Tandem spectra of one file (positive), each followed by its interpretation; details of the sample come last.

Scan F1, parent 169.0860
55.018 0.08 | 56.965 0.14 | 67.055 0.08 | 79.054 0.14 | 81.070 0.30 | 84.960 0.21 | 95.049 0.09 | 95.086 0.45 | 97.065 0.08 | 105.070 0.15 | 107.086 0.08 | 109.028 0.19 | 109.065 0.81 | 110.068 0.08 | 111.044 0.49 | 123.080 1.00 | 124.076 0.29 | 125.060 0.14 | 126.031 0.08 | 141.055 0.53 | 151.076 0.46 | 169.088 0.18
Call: The ion is C9H13O3+. RT 1.5 min.
Peak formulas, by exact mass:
  55.018 C3H3O+ (loss of C6H10O2)
  67.055 C5H7+ (loss of C4H6O3)
  79.054 C6H7+ (loss of C3H6O3)
  81.070 C6H9+ (loss of C3H4O3)
  95.049 C6H7O+ (loss of C3H6O2)
  95.086 C7H11+ (loss of C2H2O3)
  97.065 C6H9O+ (loss of C3H4O2)
  105.070 C8H9+ (loss of CH2O2 + H2O)
  107.086 C8H11+ (loss of CH2O3)
  109.028 C6H5O2+ (loss of C3H8O)
  109.065 C7H9O+ (loss of C2H4O2)
  111.044 C6H7O2+ (loss of C3H6O)
  123.080 C8H11O+ (loss of CH2O2)
  125.060 C7H9O2+ (loss of C2H4O)
  141.055 C7H9O3+ (loss of C2H4)
  151.076 C9H11O2+ (loss of H2O)
  169.088 C9H13O3+ (precursor)

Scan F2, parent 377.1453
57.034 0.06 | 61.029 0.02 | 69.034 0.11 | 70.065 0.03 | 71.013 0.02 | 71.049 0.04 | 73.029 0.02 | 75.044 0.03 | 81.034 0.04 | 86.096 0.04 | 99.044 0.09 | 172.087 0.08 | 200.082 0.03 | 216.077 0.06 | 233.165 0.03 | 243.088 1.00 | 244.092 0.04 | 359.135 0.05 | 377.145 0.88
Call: Neutral formula C17H20N4O6 ([M+H]+); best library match Riboflavin, SMILES Cc1cc2nc3c(=O)[nH]c(=O)nc-3n(CC(O)C(O)C(O)CO)c2cc1C. Belongs to Organoheterocyclic compounds > Pteridines and derivatives. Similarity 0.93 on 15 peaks. RT 2.0 min.
Peak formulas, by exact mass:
  57.034 C3H5O+
  61.029 C2H5O2+
  69.034 C4H5O+
  71.013 C3H3O2+
  71.049 C4H7O+
  73.029 C3H5O2+
  75.044 C3H7O2+
  81.034 C5H5O+
  99.044 C5H7O2+
  172.087 C10H10N3+
  200.082 C11H10N3O+ (loss of C6H11NO5)
  216.077 C11H10N3O2+ (loss of C6H11NO4)
  359.135 C17H19N4O5+ (loss of H2O)
  377.145 C17H21N4O6+ (precursor)

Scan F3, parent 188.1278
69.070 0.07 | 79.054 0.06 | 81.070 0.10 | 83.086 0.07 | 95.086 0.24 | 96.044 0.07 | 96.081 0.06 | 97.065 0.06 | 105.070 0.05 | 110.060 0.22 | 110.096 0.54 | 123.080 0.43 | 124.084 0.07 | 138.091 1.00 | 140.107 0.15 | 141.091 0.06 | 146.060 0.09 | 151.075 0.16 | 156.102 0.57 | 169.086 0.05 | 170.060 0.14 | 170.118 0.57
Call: C9H18NO3+; most likely C9H17NO3 as [M+H]+. No structure assigned. RT 1.8 min.
Peak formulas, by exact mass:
  69.070 C5H9+ (loss of C4H9NO3)
  79.054 C6H7+ (loss of C3H11NO3)
  81.070 C6H9+ (loss of C3H9NO3)
  83.086 C6H11+ (loss of C3H7NO3)
  95.086 C7H11+ (loss of C2H7NO3)
  96.044 C5H6NO+ (loss of C4H12O2)
  96.081 C6H10N+ (loss of C3H8O3)
  97.065 C6H9O+ (loss of C3H9NO2)
  105.070 C8H9+ (loss of CH9NO3)
  110.060 C6H8NO+ (loss of C3H10O2)
  110.096 C7H12N+ (loss of C2H6O3)
  123.080 C8H11O+ (loss of CH7NO2)
  138.091 C8H12NO+ (loss of CH6O2)
  140.107 C8H14NO+ (loss of CH4O2)
  141.091 C8H13O2+ (loss of CH5NO)
  156.102 C8H14NO2+ (loss of CH4O)
  170.118 C9H16NO2+ (loss of H2O)

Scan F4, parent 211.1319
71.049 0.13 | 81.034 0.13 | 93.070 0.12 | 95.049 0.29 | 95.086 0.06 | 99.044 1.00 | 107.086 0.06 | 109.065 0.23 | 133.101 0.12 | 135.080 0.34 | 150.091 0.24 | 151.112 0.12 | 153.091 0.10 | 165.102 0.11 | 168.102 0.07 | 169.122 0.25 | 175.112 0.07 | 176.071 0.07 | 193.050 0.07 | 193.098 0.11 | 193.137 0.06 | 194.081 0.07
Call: The ion is C12H19O3+. RT 1.8 min.
Peak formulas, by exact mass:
  71.049 C4H7O+ (loss of C8H12O2)
  81.034 C5H5O+ (loss of C7H14O2)
  93.070 C7H9+ (loss of C5H10O3)
  95.049 C6H7O+ (loss of C6H12O2)
  95.086 C7H11+ (loss of C5H8O3)
  99.044 C5H7O2+ (loss of C7H12O)
  107.086 C8H11+ (loss of C4H8O3)
  109.065 C7H9O+ (loss of C5H10O2)
  133.101 C10H13+ (loss of C2H6O3)
  135.080 C9H11O+ (loss of C3H8O2)
  151.112 C10H15O+ (loss of C2H4O2)
  153.091 C9H13O2+ (loss of C3H6O)
  169.122 C10H17O2+ (loss of C2H2O)
  175.112 C12H15O+ (loss of 2 H2O)

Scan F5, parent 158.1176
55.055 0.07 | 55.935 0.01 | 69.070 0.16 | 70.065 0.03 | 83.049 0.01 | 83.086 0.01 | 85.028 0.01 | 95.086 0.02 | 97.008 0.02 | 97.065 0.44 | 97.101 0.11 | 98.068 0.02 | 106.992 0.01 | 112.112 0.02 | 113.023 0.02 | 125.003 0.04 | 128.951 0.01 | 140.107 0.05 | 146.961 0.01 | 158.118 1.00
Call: The ion is C8H16NO2+. RT 1.7 min.
Peak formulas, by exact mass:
  55.055 C4H7+ (loss of C4H9NO2)
  69.070 C5H9+ (loss of C3H7NO2)
  70.065 C4H8N+ (loss of C4H8O2)
  95.086 C7H11+ (loss of CH5NO2)
  97.065 C6H9O+ (loss of C2H7NO)
  97.101 C7H13+ (loss of CH3NO2)
  112.112 C7H14N+ (loss of CH2O2)
  140.107 C8H14NO+ (loss of H2O)
  158.118 C8H16NO2+ (precursor)

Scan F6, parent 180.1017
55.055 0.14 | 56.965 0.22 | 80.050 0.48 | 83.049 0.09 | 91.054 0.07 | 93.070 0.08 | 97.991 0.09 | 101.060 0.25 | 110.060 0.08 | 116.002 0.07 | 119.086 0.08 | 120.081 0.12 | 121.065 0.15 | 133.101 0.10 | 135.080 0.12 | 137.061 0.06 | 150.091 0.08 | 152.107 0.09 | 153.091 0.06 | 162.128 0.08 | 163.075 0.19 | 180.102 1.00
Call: The ion is C10H14NO2+. RT 2.0 min.
Candidates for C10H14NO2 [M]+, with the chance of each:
  carboxybutylpyridinium, O=C(O)CCCC[n+]1ccccc1: 23%
  none of these: 77%
Peak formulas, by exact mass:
  55.055 C4H7+ (loss of C6H7NO2)
  80.050 C5H6N+ (loss of C5H8O2)
  83.049 C5H7O+ (loss of C5H7NO)
  91.054 C7H7+ (loss of C3H7NO2)
  93.070 C7H9+ (loss of C3H5NO2)
  101.060 C5H9O2+ (loss of C5H5N)
  110.060 C6H8NO+ (loss of C4H6O)
  119.086 C9H11+ (loss of CH3NO2)
  120.081 C8H10N+ (loss of C2H4O2)
  121.065 C8H9O+ (loss of C2H5NO)
  135.080 C9H11O+ (loss of CH3NO)
  137.061 C8H9O2+ (loss of C2H5N)
  150.091 C9H12NO+ (loss of CH2O)
  152.107 C9H14NO+ (loss of CO)
  153.091 C9H13O2+ (loss of HCN)
  163.075 C10H11O2+ (loss of NH3)
  180.102 C10H14NO2+ (precursor)

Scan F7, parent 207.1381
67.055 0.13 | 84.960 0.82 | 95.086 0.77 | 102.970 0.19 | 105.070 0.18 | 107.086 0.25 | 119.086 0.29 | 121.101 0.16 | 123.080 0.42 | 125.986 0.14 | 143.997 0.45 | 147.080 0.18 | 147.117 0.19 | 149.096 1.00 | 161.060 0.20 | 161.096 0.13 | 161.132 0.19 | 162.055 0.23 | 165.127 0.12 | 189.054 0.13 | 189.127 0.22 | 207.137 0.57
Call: The ion is C13H19O2+. RT 1.9 min.
Peak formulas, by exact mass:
  67.055 C5H7+ (loss of C8H12O2)
  95.086 C7H11+ (loss of C6H8O2)
  105.070 C8H9+ (loss of C5H10O2)
  107.086 C8H11+ (loss of C5H8O2)
  119.086 C9H11+ (loss of C4H8O2)
  121.101 C9H13+ (loss of C4H6O2)
  123.080 C8H11O+ (loss of C5H8O)
  147.080 C10H11O+ (loss of C3H8O)
  147.117 C11H15+ (loss of C2H4O2)
  149.096 C10H13O+ (loss of C3H6O)
  161.096 C11H13O+ (loss of C2H6O)
  161.132 C12H17+ (loss of CH2O2)
  165.127 C11H17O+ (loss of C2H2O)
  189.127 C13H17O+ (loss of H2O)
  207.137 C13H19O2+ (precursor)

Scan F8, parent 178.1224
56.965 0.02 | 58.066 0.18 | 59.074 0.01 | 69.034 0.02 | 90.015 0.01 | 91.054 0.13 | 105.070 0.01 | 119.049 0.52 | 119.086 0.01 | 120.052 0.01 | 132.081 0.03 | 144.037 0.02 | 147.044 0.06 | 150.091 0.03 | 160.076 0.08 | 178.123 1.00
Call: The ion is C11H16NO+. RT 1.7 min.
Candidates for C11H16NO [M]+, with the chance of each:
  (2-formylphenyl)methyl-trimethylazanium, C[N+](C)(C)Cc1ccccc1C=O: 16%
  trimethyl(phenacyl)azanium, C[N+](C)(C)CC(=O)c1ccccc1: 15%
  (4-formylphenyl)methyl-trimethylazanium, C[N+](C)(C)Cc1ccc(C=O)cc1: 6%
  (3-formylphenyl)methyl-trimethylazanium, C[N+](C)(C)Cc1cccc(C=O)c1: 4%
  none of these: 59%
Peak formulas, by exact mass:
  58.066 C3H8N+ (loss of C8H8O)
  91.054 C7H7+ (loss of C4H9NO)
  119.049 C8H7O+ (loss of C3H9N)
  132.081 C9H10N+ (loss of C2H6O)
  150.091 C9H12NO+ (loss of C2H4)
  178.123 C11H16NO+ (precursor)

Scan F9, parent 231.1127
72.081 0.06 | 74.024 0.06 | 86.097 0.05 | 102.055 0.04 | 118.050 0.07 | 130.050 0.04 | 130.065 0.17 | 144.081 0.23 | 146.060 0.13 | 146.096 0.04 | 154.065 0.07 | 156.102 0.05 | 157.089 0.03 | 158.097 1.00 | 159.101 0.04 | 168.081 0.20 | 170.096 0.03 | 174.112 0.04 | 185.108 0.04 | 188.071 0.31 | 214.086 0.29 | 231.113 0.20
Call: [M+H]+, C13H14N2O2, c12[nH]c3ccccc3c1CC(C(=O)O)NC2C, Tetrahydroharman-3-carboxylic acid [level 2]. Belongs to Alkaloids and derivatives / Harmala alkaloids. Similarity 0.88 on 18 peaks. RT 1.7 min.
Peak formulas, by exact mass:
  74.024 C2H4NO2+ (loss of C11H11N)
  102.055 C4H8NO2+ (loss of C9H7N)
  130.065 C9H8N+ indolylmethyl (quinolinium)
  144.081 C10H10N+ (loss of C3H5NO2)
  146.060 C9H8NO+ (loss of C4H7NO)
  154.065 C11H8N+ (loss of C2H7NO2)
  158.097 C11H12N+ (loss of C2H3NO2)
  168.081 C12H10N+ (loss of CH5NO2)
  170.096 C12H12N+ (loss of CH3NO2)
  185.108 C12H13N2+ (loss of CH2O2)
  188.071 C11H10NO2+ (loss of C2H5N)
  214.086 C13H12NO2+ (loss of NH3)
  231.113 C13H15N2O2+ (precursor)

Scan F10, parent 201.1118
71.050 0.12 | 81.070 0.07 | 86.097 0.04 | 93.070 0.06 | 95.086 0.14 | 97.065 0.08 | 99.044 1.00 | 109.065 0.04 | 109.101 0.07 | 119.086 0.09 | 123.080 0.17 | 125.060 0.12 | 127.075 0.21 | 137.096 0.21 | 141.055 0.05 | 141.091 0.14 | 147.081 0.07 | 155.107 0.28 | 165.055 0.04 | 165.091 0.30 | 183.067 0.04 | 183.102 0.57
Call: C10H17O4+; most likely C10H16O4 as [M+H]+. No structure assigned. RT 1.5 min.
Candidates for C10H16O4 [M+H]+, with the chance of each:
  6,9-dioxo-decanoic acid, CC(=O)CCC(=O)CCCCC(=O)O: 31%
  none of these: 69%
Peak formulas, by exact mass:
  71.050 C4H7O+ (loss of C6H10O3)
  81.070 C6H9+ (loss of C4H8O4)
  93.070 C7H9+ (loss of C3H8O4)
  95.086 C7H11+ (loss of C3H6O4)
  97.065 C6H9O+ (loss of C4H8O3)
  99.044 C5H7O2+ (loss of C5H10O2)
  109.065 C7H9O+ (loss of C3H8O3)
  109.101 C8H13+ (loss of C2H4O4)
  119.086 C9H11+ (loss of CH6O4)
  123.080 C8H11O+ (loss of C2H6O3)
  125.060 C7H9O2+ (loss of C3H8O2)
  127.075 C7H11O2+ (loss of C3H6O2)
  137.096 C9H13O+ (loss of CH2O2 + H2O)
  141.055 C7H9O3+ (loss of C3H8O)
  141.091 C8H13O2+ (loss of C2H4O2)
  147.081 C10H11O+ (loss of 3 H2O)
  155.107 C9H15O2+ (loss of CH2O2)
  165.091 C10H13O2+ (loss of 2 H2O)
  183.102 C10H15O3+ (loss of H2O)

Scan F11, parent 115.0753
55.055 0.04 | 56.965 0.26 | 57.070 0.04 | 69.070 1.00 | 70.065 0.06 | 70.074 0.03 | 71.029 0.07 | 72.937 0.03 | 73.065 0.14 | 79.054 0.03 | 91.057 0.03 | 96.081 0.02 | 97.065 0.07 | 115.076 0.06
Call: C6H11O2+; most likely C6H10O2 as [M+H]+. No structure assigned. Class: Lactones. RT 1.5 min.
Candidates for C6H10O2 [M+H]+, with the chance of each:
  Caprolactone, O=C1CCCCCO1: 26%
  5-Hexanolide, CC1CCCC(=O)O1: 5%
  Gamma-Caprolactone, CCC1CCC(=O)O1: 4%
  none of these: 65%
Peak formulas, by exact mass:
  57.070 C4H9+ (loss of C2H2O2)
  69.070 C5H9+ (loss of CH2O2)
  73.065 C4H9O+ (loss of C2H2O)
  97.065 C6H9O+ (loss of H2O)
  115.076 C6H11O2+ (precursor)

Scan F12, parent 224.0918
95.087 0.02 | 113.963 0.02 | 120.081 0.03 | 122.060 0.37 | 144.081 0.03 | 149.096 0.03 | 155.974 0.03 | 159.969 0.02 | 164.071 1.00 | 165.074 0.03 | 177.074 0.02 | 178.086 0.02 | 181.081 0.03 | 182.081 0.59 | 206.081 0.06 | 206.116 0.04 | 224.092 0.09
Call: C11H14NO4+; most likely C11H13NO4 as [M+H]+. No structure assigned. Class: Phenylpropanoic acids. RT 1.9 min.
Candidates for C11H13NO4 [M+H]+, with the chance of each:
  3-(3-acetamido-4-hydroxyphenyl)propanoic acid, CC(=O)Nc1cc(CCC(=O)O)ccc1O: 26%
  none of these: 74%
Peak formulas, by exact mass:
  122.060 C7H8NO+ (loss of C4H6O3)
  164.071 C9H10NO2+ (loss of C2H4O2)
  182.081 C9H12NO3+ (loss of C2H2O)
  206.081 C11H12NO3+ (loss of H2O)
  224.092 C11H14NO4+ (precursor)

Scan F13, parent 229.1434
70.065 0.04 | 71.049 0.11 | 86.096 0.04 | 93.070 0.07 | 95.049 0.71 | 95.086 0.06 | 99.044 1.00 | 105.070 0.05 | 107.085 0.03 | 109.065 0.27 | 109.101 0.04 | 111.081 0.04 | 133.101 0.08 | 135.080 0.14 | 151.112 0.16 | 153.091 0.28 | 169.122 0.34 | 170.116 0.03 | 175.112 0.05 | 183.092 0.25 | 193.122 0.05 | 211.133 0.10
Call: C12H21O4+; most likely C12H20O4 as [M+H]+. No structure assigned. RT 1.9 min.
Peak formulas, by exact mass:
  71.049 C4H7O+ (loss of C8H14O3)
  93.070 C7H9+ (loss of C5H12O4)
  95.049 C6H7O+ (loss of C6H14O3)
  95.086 C7H11+ (loss of C5H10O4)
  99.044 C5H7O2+ (loss of C7H14O2)
  105.070 C8H9+ (loss of C4H12O4)
  109.065 C7H9O+ (loss of C5H12O3)
  109.101 C8H13+ (loss of C4H8O4)
  133.101 C10H13+ (loss of C2H8O4)
  135.080 C9H11O+ (loss of C3H10O3)
  151.112 C10H15O+ (loss of C2H6O3)
  153.091 C9H13O2+ (loss of C3H8O2)
  169.122 C10H17O2+ (loss of C2H4O2)
  175.112 C12H15O+ (loss of 3 H2O)
  193.122 C12H17O2+ (loss of 2 H2O)
  211.133 C12H19O3+ (loss of H2O)

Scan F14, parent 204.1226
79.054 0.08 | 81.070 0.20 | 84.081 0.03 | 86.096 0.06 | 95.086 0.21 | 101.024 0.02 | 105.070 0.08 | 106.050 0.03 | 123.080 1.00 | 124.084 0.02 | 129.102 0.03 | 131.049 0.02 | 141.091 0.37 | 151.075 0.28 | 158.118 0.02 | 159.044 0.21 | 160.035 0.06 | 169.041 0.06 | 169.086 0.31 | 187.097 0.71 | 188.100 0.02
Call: The ion is C9H18NO4+. RT 2.0 min.
Peak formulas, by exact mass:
  79.054 C6H7+ (loss of C3H11NO4)
  81.070 C6H9+ (loss of C3H9NO4)
  95.086 C7H11+ (loss of C2H7NO4)
  105.070 C8H9+ (loss of CH9NO4)
  123.080 C8H11O+ (loss of CH7NO3)
  141.091 C8H13O2+ (loss of CH5NO2)
  151.075 C9H11O2+ (loss of 2 H2O + NH3)
  169.086 C9H13O3+ (loss of H2O + NH3)
  187.097 C9H15O4+ (loss of NH3)

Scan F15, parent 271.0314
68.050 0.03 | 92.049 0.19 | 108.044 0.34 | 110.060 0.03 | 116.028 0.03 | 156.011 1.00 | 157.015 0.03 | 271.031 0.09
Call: C9H10N4O2S2, seen as [M+H]+. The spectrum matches sulfamethizole, Cc1nnc(NS(=O)(=O)c2ccc(N)cc2)s1 (MSI level 2). (Benzenoids / Benzene and substituted derivatives). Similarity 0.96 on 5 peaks. RT 2.1 min.
Peak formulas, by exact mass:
  92.049 C6H6N+ (loss of C3H5N3O2S2)
  108.044 C6H6NO+ (loss of C3H5N3OS2)
  110.060 C6H8NO+ (loss of C3H3N3OS2)
  116.028 C3H6N3S+ (loss of C6H5NO2S)
  156.011 C6H6NO2S+ (loss of C3H5N3S)
  271.031 C9H11N4O2S2+ (precursor)

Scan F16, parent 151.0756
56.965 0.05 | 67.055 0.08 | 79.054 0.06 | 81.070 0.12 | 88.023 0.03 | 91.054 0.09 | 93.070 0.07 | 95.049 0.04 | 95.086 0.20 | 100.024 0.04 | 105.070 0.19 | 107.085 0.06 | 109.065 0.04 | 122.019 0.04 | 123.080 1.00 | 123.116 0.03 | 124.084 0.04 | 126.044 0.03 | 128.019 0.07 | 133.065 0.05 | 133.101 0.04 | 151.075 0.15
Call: The ion is C9H11O2+. RT 2.0 min.
Peak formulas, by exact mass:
  67.055 C5H7+ (loss of C4H4O2)
  79.054 C6H7+ (loss of C3H4O2)
  81.070 C6H9+ (loss of C3H2O2)
  91.054 C7H7+ (loss of C2H4O2)
  93.070 C7H9+ (loss of C2H2O2)
  95.086 C7H11+ (loss of C2O2)
  105.070 C8H9+ (loss of CH2O2)
  107.085 C8H11+ (loss of CO2)
  109.065 C7H9O+ (loss of C2H2O)
  123.080 C8H11O+ (loss of CO)
  133.065 C9H9O+ (loss of H2O)
  151.075 C9H11O2+ (precursor)

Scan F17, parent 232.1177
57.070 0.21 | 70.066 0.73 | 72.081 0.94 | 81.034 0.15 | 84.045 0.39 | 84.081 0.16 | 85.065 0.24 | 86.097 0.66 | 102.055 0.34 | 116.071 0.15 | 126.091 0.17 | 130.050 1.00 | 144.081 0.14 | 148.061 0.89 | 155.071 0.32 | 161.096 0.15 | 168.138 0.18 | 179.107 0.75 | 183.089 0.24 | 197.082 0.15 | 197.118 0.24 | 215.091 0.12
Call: C10H18NO5+; most likely C10H17NO5 as [M+H]+. No structure assigned. RT 1.6 min.
Candidates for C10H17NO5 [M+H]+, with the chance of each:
  CC(C)CC(=O)NC(CCC(=O)O)C(=O)O: 25%
  Glu-C5:0, CCCCC(=O)NC(CCC(=O)O)C(=O)O (in silico): 4%
  none of these: 71%
Peak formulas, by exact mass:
  57.070 C4H9+ (loss of C6H9NO5)
  70.066 C4H8N+ (loss of C6H10O5)
  72.081 C4H10N+ (loss of C6H8O5)
  81.034 C5H5O+ (loss of C5H13NO4)
  84.045 C4H6NO+ (loss of C6H12O4)
  84.081 C5H10N+ (loss of C5H8O5)
  85.065 C5H9O+ (loss of C5H9NO4)
  86.097 C5H12N+ (loss of C5H6O5)
  102.055 C4H8NO2+ (loss of C6H10O3)
  116.071 C5H10NO2+ (loss of C5H8O3)
  126.091 C7H12NO+ (loss of C3H6O4)
  130.050 C5H8NO3+ (loss of C5H10O2)
  148.061 C5H10NO4+ (loss of C5H8O)
  155.071 C8H11O3+ (loss of C2H7NO2)
  183.089 C9H13NO3+•
  197.082 C10H13O4+ (loss of H2O + NH3)
  215.091 C10H15O5+ (loss of NH3)

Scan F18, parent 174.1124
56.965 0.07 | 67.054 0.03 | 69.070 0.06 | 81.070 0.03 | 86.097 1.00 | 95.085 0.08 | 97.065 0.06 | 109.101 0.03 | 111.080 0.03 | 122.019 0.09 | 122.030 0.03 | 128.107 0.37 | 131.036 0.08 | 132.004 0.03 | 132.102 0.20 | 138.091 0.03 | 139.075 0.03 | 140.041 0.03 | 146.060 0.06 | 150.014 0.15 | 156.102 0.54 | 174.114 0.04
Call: C8H16NO3+; most likely C8H15NO3 as [M+H]+. No structure assigned. Class: Carboxylic acids and derivatives. RT 2.0 min.
Candidates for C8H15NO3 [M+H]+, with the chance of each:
  N-acetyl-l-leucine, CC(=O)NC(CC(C)C)C(=O)O: 18%
  N-Acetyl-allo-isoleucine, CCC(C)C(NC(C)=O)C(=O)O: 12%
  N-acetyl-d-norleucine, CCCCC(NC(C)=O)C(=O)O: 10%
  none of these: 60%
Peak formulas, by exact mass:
  69.070 C5H9+ (loss of C3H7NO3)
  86.097 C5H12N+ (loss of C3H4O3)
  95.085 C7H11+ (loss of CH5NO3)
  97.065 C6H9O+ (loss of C2H7NO2)
  128.107 C7H14NO+ (loss of CH2O2)
  132.102 C6H14NO2+ (loss of C2H2O)
  156.102 C8H14NO2+ (loss of H2O)
  174.114 C8H16NO3+ (precursor)

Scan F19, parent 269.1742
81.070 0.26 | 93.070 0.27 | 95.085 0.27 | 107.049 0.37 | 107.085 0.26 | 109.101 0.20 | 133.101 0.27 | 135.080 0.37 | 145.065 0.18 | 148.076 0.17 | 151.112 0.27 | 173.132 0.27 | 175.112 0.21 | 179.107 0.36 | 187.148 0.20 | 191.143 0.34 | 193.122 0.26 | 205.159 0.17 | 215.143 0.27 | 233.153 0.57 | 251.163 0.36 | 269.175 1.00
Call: C15H25O4+; most likely C15H24O4 as [M+H]+. No structure assigned. RT 1.9 min.
Candidates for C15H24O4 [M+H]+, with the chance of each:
  Deoxydihydro-artemisinin, CC1CCC2C(C)C(O)OC3OC4(C)CCC1C32O4: 10%
  CC1CCC2C(C)COC3OC4(C)CCC1C32OO4: 3%
  none of these: 87%
Peak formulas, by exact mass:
  81.070 C6H9+ (loss of C9H16O4)
  93.070 C7H9+ (loss of C8H16O4)
  95.085 C7H11+ (loss of C8H14O4)
  107.049 C7H7O+ (loss of C8H18O3)
  107.085 C8H11+ (loss of C7H14O4)
  109.101 C8H13+ (loss of C7H12O4)
  133.101 C10H13+ (loss of C5H12O4)
  135.080 C9H11O+ (loss of C6H14O3)
  145.065 C10H9O+ (loss of C5H16O3)
  151.112 C10H15O+ (loss of C5H10O3)
  173.132 C13H17+ (loss of C2H8O4)
  175.112 C12H15O+ (loss of C3H10O3)
  179.107 C11H15O2+ (loss of C4H10O2)
  187.148 C14H19+ (loss of CH6O4)
  191.143 C13H19O+ (loss of C2H6O3)
  193.122 C12H17O2+ (loss of C3H8O2)
  205.159 C14H21O+ (loss of CH2O2 + H2O)
  215.143 C15H19O+ (loss of 3 H2O)
  233.153 C15H21O2+ (loss of 2 H2O)
  251.163 C15H23O3+ (loss of H2O)
  269.175 C15H25O4+ (precursor)

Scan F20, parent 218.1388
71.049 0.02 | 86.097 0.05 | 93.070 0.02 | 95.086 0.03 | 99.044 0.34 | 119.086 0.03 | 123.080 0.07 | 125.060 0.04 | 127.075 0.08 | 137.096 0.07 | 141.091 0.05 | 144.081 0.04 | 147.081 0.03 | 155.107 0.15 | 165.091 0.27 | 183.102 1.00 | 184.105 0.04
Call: C10H20NO4+; most likely C10H16O4 as [M+NH4]+. No structure assigned. RT 1.5 min.
Candidates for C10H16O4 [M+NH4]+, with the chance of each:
  6,9-dioxo-decanoic acid, CC(=O)CCC(=O)CCCCC(=O)O: 18%
  none of these: 82%
Peak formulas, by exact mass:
  99.044 C5H7O2+ (loss of C5H13NO2)
  123.080 C8H11O+ (loss of C2H9NO3)
  127.075 C7H11O2+ (loss of C3H9NO2)
  137.096 C9H13O+ (loss of CH7NO3)
  141.091 C8H13O2+ (loss of C2H7NO2)
  155.107 C9H15O2+ (loss of CH5NO2)
  165.091 C10H13O2+ (loss of 2 H2O + NH3)
  183.102 C10H15O3+ (loss of H2O + NH3)

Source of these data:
Organism: Homo sapiens
Instrument: Q Exactive
Preparation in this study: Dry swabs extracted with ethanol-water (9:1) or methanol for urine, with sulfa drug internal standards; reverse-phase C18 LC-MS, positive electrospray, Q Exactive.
Sample: extract: ethanol-water (9:1); clinical group: healthy; method: C18 positive ESI, Q Exactive; material: feces
Data set: Amerindians UrbanizationGradient
Keywords: feces, urine, skin, urban
